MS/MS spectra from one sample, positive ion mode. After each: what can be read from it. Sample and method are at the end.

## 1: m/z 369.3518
55.055:412[C4H7+] 67.055:606[C5H7+] 69.070:400[C5H9+] 81.070:777[C6H9+] 83.086:430[C6H11+] 93.070:526[C7H9+] 95.086:999[C7H11+] 105.070:641[C8H9+] 107.085:386[C8H11+] 109.101:734[C8H13+] 119.086:382[C9H11+] 135.117:501[C10H15+] 147.117:760[C11H15+] 161.133:505[C12H17+]
-> The ion is C27H45+. Class: Steroids and steroid derivatives. Confidence 1.00. Elutes at 32 s.

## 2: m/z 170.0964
56.965:69 65.039:101[C5H5+] 86.073:56 92.050:249[C6H6N+ (loss of C6H6)] 93.058:999[C6H7N+•] 113.146:64 117.118:58 134.060:85 170.096:458[precursor]
-> The ion is C12H12N+. Class: Benzene and substituted derivatives. Confidence 1.00. Elutes at 14 s.

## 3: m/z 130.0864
56.050:448[C3H6N+ (loss of C3H6O2)] 74.024:58[C2H4NO2+ (loss of C4H8)] 78.997:111 84.045:999[C4H6NO+ (loss of C2H6O)] 84.081:405[C5H10N+ (loss of CH2O2)] 97.008:232 101.087:48 130.086:67[precursor]
-> The ion is C6H12NO2+. Confidence 1.00. Elutes at 38 s.

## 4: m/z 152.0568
55.029:226[C2H3N2+ (loss of C3H3N3O)] 65.014:26[C3HN2+ (loss of C2H5N3O)] 68.013:16[C3H2NO+ (loss of C2H4N4)] 80.025:63[C3H2N3+ (loss of C2H4N2O)] 82.040:86[C3H4N3+ (loss of C2H2N2O)] 93.009:36[C4HN2O+ (loss of CH5N3)] 107.035:52[C4H3N4+ (loss of CH3NO)] 109.051:44[C4H5N4+ (loss of HNCO)] 110.035:268[C4H4N3O+ (loss of CH2N2)] 128.046:197 134.046:21[C5H4N5+ (loss of H2O)] 135.030:37[C5H3N4O+ (loss of NH3)] 152.057:999[precursor]
-> The ion is C5H6N5O+. Confidence 1.00. Elutes at 84 s.

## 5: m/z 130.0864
55.055:58[C4H7+ (loss of C2H5NO2)] 56.050:311[C3H6N+ (loss of C3H6O2)] 67.054:85[C5H7+ (loss of CH5NO2)] 78.997:78 84.045:999[C4H6NO+ (loss of C2H6O)] 84.081:393[C5H10N+ (loss of CH2O2)] 85.065:83[C5H9O+ (loss of CH3NO)] 95.966:51 97.008:235 97.014:52 130.087:70[precursor]
-> The ion is C6H12NO2+. Confidence 1.00. Elutes at 17 s.
Ranked candidates for C6H11NO2 [M+H]+: Pipecolic acid, O=C(O)C1CCCCN1, p=0.14; 2-iminohexanoic acid, CCCCC(=N)C(=O)O, p=0.04; 2-imino-3-methylpentanoic acid, CCC(C)C(=N)C(=O)O, p=0.03; none of these, p=0.79

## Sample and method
MS platform: Orbitrap Fusion Lumos
Preparation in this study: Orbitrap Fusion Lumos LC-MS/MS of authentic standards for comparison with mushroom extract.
Study design: Aryl hydrocarbon receptor modulators were sought in white button mushrooms.
Run details: run type: standard; material: benzothiazole
Data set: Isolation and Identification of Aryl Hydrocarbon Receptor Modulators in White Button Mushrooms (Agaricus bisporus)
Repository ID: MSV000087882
